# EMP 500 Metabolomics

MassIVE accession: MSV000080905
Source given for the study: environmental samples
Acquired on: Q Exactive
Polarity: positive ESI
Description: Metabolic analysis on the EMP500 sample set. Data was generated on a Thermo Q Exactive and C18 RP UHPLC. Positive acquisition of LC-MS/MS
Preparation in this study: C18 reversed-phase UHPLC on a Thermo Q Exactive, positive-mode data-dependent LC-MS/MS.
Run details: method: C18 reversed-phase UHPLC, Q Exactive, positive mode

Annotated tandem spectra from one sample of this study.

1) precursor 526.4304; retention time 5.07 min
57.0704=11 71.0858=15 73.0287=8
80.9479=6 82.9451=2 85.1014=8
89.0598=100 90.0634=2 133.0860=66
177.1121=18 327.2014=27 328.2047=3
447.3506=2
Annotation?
C27H60NO8+; most likely C27H56O8 as [M+NH4]+. No structure assigned. Class: Organooxygen compounds.
Assigned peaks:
57.0704 C4H9+
71.0858 C5H11+
73.0287 C3H5O2+
85.1014 C6H13+
327.2014 C14H31O8+
Candidates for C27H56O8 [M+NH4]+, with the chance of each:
CCCCCCCCCCCCCOCCOCCOCCOCCOCCOCCOCCO: 19%
CCCCCCCCCCCC(C)OCCOCCOCCOCCOCCOCCOCCO (in silico): 10%
other: 71%

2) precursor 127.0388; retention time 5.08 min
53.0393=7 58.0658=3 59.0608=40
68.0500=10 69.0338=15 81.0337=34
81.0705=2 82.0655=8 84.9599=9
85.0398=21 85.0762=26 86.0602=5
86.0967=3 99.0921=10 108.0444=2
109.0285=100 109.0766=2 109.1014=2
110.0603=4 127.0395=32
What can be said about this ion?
Composition C6H7O3+; not identified further.
Assigned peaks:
53.0393 C4H5+ (loss of C2H2O3)
69.0338 C4H5O+ (loss of C2H2O2)
81.0337 C5H5O+ (loss of CH2O2)
109.0285 C6H5O2+ (loss of H2O)
127.0395 precursor

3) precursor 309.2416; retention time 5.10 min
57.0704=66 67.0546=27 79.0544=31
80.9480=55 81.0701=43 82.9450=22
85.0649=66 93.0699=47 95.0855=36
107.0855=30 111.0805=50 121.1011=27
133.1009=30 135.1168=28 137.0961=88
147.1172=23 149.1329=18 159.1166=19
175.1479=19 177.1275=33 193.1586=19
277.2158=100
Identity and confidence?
Composition C19H33O3+; not identified further. Class: Fatty Acyls.
Assigned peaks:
57.0704 C4H9+
67.0546 C5H7+
79.0544 C6H7+
81.0701 C6H9+
85.0649 C5H9O+
93.0699 C7H9+
95.0855 C7H11+
107.0855 C8H11+
111.0805 C7H11O+
121.1011 C9H13+
133.1009 C10H13+
135.1168 C10H15+
137.0961 C9H13O+
147.1172 C11H15+
149.1329 C11H17+
159.1166 C12H15+
175.1479 C13H19+
177.1275 C12H17O+
193.1586 C13H21O+
277.2158 C18H29O2+ (loss of CH4O)
